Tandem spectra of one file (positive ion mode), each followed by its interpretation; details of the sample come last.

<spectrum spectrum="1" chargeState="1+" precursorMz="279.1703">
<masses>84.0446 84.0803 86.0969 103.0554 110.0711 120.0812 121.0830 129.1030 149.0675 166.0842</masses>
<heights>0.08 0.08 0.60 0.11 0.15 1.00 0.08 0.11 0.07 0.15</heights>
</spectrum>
C15H22N2O3, [M+H]+: H-Leu-Phe-OH or an isomer (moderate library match). CC(C)CC(N)C(=O)NC(Cc1ccccc1)C(=O)O. Class: Organic acids and derivatives > Carboxylic acids and derivatives. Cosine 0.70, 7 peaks. Observed at 173 s.
Annotated peaks: 84.0803 C5H10N+ | 86.0969 C5H12N+ | 103.0554 C8H7+ | 120.0812 C8H10N+

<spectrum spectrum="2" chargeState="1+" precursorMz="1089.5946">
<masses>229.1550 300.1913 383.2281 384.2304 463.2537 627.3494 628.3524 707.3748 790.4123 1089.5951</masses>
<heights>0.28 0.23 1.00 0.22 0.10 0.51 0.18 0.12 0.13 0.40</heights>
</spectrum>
Ion C55H81N10O13+, likely [M+H]+ of C55H80N10O13; structure open. Class: Polypeptides. (p = 0.90). Observed at 260 s.
Candidates for C55H80N10O13 [M+H]+, with the chance of each: CCC(C)C(NC(=O)C1CCCN1C(=O)CNC(=O)C1CCCN1C(=O)C(Cc1ccccc1)NC(=O)C1CCCN1C(=O)C(Cc1ccc(O)cc1)NC(=O)C(NC(=O)C(CC(C)C)NC(=O)C(N)CO)C(C)C)C(=O)O: 0.50 | not listed: 0.50
Annotated peaks: 229.1550 C11H21N2O3+ | 1089.5951 precursor

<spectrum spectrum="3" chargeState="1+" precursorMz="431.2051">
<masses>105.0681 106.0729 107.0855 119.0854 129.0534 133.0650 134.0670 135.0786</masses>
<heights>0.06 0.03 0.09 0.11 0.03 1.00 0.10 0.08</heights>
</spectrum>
Ion formula C24H31O7+; adduct and structure open. (p = 0.99). Observed at 351 s.
Annotated peaks: 105.0681 C8H9+ | 107.0855 C8H11+ | 119.0854 C9H11+ | 133.0650 C9H9O+

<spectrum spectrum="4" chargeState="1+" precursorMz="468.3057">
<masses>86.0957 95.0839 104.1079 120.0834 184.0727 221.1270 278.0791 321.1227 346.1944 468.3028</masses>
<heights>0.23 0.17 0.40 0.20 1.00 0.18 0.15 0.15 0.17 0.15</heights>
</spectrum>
Fragments are those of a lysophosphatidylcholine. Mass fits LPC 14:0, C22H46NO7P, as [M+H]+. Observed at 357 s.
Annotated peaks: 86.0957 C5H12N+ | 95.0839 C7H11+ | 104.1079 C5H14NO+ | 184.0727 C5H15NO4P+

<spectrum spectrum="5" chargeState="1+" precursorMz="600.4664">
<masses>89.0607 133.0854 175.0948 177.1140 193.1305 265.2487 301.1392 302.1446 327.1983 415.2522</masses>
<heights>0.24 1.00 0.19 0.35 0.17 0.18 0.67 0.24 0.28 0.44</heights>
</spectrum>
Ion formula C30H66NO10+; adduct and structure open. Class: Organooxygen compounds. (p = 0.96). Observed at 433 s.
Annotated peaks: 89.0607 C4H9O2+ | 133.0854 C6H13O3+ | 175.0948 C8H15O4+ | 177.1140 C8H17O4+ | 415.2522 C18H39O10+

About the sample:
Source given for the study: environmental samples
Instrument: maXis
Preparation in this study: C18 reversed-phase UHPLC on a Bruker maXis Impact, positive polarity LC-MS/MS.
Setting: cave
Material: bacterial isolate
Study: Cave Bacteria Metabolic Profiling
